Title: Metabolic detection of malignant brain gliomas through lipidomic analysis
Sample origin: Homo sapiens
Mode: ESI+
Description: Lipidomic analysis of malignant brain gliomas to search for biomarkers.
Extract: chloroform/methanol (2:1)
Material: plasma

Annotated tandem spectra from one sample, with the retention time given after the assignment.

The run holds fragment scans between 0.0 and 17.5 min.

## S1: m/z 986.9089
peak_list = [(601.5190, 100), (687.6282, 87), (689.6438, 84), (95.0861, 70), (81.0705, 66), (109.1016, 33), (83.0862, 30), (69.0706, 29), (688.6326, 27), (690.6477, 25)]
Assigned ions: 689.6438 C45H85O4+, 687.6282 C45H83O4+, 601.5190 C39H69O4+. Level 3: TG 60:3 | C63H116O6 | [M+NH4]+. RT = 14.0 min

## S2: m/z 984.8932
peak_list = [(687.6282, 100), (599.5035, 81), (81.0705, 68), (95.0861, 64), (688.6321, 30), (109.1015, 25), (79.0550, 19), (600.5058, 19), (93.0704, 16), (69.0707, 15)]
Main product ions: 687.6282 C45H83O4+, 599.5035 C39H67O4+, 95.0861 C7H11+, 81.0705 C6H9+. Level 3: TG 60:4 | C63H114O6 | [M+NH4]+. RT = 13.8 min

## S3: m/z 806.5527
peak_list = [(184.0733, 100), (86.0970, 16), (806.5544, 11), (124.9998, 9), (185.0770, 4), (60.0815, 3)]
Fragment formulas: 124.9998 C2H6O4P+, 86.0970 C5H12N+. Composition C42H81NO11P+; not identified further. Class: Glycerophospholipids. (p = 0.96). RT = 2.3 min

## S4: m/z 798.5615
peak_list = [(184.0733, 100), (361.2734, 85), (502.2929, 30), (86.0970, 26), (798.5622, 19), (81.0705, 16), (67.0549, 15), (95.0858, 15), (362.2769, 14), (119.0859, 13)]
Composition C42H82NNaO9P+; not identified further. Class: Glycerophospholipids. This ion alone may not settle the call. (p = 0.93). RT = 7.0 min

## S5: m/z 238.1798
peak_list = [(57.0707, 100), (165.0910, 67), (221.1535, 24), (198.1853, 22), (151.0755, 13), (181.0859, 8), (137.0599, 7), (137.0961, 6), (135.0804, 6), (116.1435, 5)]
Assigned ions: 221.1535 C14H21O2+, 165.0910 C10H13O2+, 57.0707 C4H9+. Composition C14H24NO2+; not identified further. (p = 1.00). RT = 1.1 min

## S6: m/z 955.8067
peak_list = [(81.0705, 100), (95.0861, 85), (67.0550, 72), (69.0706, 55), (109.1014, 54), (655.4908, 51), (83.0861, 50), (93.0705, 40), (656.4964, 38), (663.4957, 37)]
Composition C59H107N2O7+; not identified further. This ion alone may not settle the call. (p = 0.94). RT = 12.0 min

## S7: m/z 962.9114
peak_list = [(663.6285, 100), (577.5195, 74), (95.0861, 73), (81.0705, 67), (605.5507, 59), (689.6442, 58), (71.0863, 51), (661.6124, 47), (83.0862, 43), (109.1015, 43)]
Assigned ions: 663.6285 C43H83O4+, 577.5195 C37H69O4+, 95.0861 C7H11+, 81.0705 C6H9+. Lipid: TG 58:1 (C61H116O6, [M+NH4]+). RT = 14.2 min

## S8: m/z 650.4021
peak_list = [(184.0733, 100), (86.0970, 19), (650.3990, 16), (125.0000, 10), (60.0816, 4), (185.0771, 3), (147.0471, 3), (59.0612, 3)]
Assigned ions: 125.0000 C2H6O4P+, 86.0970 C5H12N+. Lipid PC 24:2;O2 (C32H61NO10P, [M]+); chains and positions are not fixed. (p = 0.94). RT = 1.4 min

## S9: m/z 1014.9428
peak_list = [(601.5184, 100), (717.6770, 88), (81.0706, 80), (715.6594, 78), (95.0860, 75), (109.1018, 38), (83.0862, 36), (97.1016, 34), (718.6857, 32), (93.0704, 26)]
Peaks explained: 717.6770 C47H89O4+, 601.5184 C39H69O4+, 81.0706 C6H9+. Composition C65H124NO6+; not identified further. Class: Glycerolipids. (p = 0.99). RT = 14.2 min

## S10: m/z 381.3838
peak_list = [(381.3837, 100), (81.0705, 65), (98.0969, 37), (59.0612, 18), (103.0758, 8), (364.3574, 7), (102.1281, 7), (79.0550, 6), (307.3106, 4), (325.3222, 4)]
Peaks explained: 364.3574 C24H46NO+, 102.1281 C6H16N+, 98.0969 C6H12N+, 81.0705 C6H9+, 79.0550 C6H7+, 59.0612 C2H7N2+. Likely formula C24H48N2O ([M+H]+, ion C24H49N2O+). (p = 0.85). RT = 2.4 min

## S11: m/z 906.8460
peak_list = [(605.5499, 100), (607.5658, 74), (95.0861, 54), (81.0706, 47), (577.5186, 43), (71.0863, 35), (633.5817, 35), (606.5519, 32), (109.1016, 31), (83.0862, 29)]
Fragment formulas: 607.5658 C39H75O4+, 605.5499 C39H73O4+. Composition C57H112NO6+; not identified further. Class: Glycerolipids. (p = 1.00). RT = 13.8 min

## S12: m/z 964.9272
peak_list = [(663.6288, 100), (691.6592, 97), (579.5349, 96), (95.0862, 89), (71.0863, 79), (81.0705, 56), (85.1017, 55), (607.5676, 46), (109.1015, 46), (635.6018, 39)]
Peaks explained: 691.6592 C45H87O4+, 663.6288 C43H83O4+, 579.5349 C37H71O4+. Composition C61H122NO6+; not identified further. Class: Glycerolipids. (p = 0.98). RT = 14.4 min

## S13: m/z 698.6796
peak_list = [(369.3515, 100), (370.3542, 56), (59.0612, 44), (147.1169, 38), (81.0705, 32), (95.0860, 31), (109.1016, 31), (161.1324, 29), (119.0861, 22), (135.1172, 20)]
Peaks explained: 369.3515 C27H45+, 147.1169 C11H15+, 81.0705 C6H9+. Level 3: CE 20:0 | C47H84O2 | [M+NH4]+. RT = 13.8 min

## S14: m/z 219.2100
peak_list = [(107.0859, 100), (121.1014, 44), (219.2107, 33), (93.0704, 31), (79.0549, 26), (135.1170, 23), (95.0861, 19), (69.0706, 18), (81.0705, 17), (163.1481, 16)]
Fragments: 121.1014 C9H13+, 107.0859 C8H11+, 93.0704 C7H9+, 79.0549 C6H7+. Composition C16H27+; not identified further. (p = 0.99). RT = 13.2 min

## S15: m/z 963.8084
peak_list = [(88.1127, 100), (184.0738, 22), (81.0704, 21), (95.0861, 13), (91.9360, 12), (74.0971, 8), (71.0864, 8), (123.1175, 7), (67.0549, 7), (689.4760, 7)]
Composition C61H107N2O6+; not identified further. This ion alone may not settle the call. (p = 0.97). RT = 12.7 min

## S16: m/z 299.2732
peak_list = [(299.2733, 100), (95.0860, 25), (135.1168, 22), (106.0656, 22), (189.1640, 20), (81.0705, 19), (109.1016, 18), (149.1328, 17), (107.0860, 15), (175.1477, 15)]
Fragments: 189.1640 C14H21+, 135.1168 C10H15+, 95.0860 C7H11+, 81.0705 C6H9+. Composition C22H35+; not identified further. (p = 0.98). RT = 13.2 min

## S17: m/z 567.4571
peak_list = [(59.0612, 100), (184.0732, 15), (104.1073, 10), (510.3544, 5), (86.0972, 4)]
Composition C29H63N2O8+; not identified further. This ion alone may not settle the call. (p = 0.96). RT = 1.8 min

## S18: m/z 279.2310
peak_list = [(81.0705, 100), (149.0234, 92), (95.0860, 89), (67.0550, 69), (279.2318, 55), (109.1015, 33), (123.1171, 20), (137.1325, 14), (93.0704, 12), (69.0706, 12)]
Fragments: 109.1015 C8H13+, 95.0860 C7H11+, 81.0705 C6H9+, 67.0550 C5H7+. Composition C18H31O2+; not identified further. Class: Fatty Acyls. (p = 1.00). RT = 11.8 min

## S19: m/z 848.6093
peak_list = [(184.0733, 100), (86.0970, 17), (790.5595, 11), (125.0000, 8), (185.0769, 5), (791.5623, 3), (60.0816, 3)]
Assigned ions: 125.0000 C2H6O4P+, 86.0970 C5H12N+. Likely formula C49H86NO8P ([M+H]+, ion C49H87NO8P+). Class: Glycerophospholipids. (p = 0.98). RT = 3.3 min

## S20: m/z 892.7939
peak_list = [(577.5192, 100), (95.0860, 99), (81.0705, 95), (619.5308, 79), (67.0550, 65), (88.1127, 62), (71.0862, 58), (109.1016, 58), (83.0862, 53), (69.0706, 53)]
Main product ions: 619.5308 C39H71O5+, 577.5192 C37H69O4+, 95.0860 C7H11+, 81.0705 C6H9+. Composition C55H106NO7+; not identified further. (p = 0.94). RT = 12.5 min

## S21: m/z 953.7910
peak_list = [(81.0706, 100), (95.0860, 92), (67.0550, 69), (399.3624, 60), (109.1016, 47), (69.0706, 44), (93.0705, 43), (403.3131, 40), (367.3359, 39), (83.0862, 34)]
Composition C59H105N2O7+; not identified further. This ion alone may not settle the call. (p = 0.93). RT = 11.8 min

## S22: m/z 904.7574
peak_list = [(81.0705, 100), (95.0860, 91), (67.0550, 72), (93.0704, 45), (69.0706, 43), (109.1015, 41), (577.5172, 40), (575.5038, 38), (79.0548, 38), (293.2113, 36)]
Peaks explained: 109.1015 C8H13+, 95.0860 C7H11+, 93.0704 C7H9+, 81.0705 C6H9+, 69.0706 C5H9+, 67.0550 C5H7+. Composition C55H102NO8+; not identified further. (p = 0.96). RT = 11.7 min

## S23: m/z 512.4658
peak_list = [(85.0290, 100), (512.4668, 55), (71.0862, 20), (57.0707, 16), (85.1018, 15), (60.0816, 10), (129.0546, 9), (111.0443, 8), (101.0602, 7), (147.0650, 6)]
Fragment formulas: 85.0290 C4H5O2+, 71.0862 C5H11+. [M+H]+ of CAR 24:0, C31H61NO4 (rule-based lipid annotation). The spectrum gives chain length, not branching or attachment site. RT = 5.1 min

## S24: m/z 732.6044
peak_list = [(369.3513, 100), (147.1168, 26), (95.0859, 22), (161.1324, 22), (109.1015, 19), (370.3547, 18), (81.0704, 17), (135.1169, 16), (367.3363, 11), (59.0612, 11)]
Composition C47H83KNO2+; not identified further. This ion alone may not settle the call. (p = 0.93). RT = 13.1 min

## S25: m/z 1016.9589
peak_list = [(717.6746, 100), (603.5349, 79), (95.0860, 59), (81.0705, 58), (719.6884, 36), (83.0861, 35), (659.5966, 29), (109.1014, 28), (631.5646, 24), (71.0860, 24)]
Assigned ions: 717.6746 C47H89O4+, 603.5349 C39H71O4+, 95.0860 C7H11+. Composition C65H126NO6+; not identified further. Class: Glycerolipids. (p = 0.99). RT = 14.4 min

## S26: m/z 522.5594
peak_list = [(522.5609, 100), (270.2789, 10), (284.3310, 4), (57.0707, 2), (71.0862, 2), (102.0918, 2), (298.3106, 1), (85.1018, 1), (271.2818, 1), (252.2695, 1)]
Assigned ions: 284.3310 C19H42N+, 270.2789 C17H36NO+, 57.0707 C4H9+. Likely formula C35H71NO ([M+H]+, ion C35H72NO+). (p = 0.96). RT = 11.9 min.
Possible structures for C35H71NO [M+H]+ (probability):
- N-octadecylheptadecanamide, CCCCCCCCCCCCCCCCCCNC(=O)CCCCCCCCCCCCCCCC, p=0.21
- CCCCCCCCCCCCCCCCCCN(C)C(=O)CCCCCCCCCCCCCCC (in silico), p=0.07
- none of these, p=0.72

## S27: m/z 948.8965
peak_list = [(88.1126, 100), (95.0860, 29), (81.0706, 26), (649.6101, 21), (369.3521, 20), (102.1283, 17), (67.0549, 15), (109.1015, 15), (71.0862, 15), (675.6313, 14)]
Peaks explained: 649.6101 C42H81O4+, 95.0860 C7H11+, 81.0706 C6H9+. Composition C60H118NO6+; not identified further. Class: Glycerolipids. (p = 0.99). RT = 14.1 min

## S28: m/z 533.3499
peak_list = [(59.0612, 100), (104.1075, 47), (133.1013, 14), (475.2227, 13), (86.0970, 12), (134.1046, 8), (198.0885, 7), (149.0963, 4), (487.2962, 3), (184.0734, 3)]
Composition C30H50N2O4P+; not identified further. This ion alone may not settle the call. (p = 0.94). RT = 1.5 min

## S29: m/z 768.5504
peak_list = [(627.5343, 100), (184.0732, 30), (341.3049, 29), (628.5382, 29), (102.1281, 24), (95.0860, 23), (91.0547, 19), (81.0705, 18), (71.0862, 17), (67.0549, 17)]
Composition C43H79NO8P+; not identified further. Class: Glycerophospholipids. (p = 0.99). RT = 9.2 min

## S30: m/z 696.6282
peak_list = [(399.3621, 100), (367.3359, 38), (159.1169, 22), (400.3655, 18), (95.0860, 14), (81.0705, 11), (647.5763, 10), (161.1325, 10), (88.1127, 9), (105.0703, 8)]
Main product ions: 399.3621 C28H47O+, 367.3359 C27H43+, 159.1169 C12H15+. Likely formula C46H78O3 ([M+NH4]+, ion C46H82NO3+). Class: Steroids and steroid derivatives. (p = 0.92). RT = 13.0 min
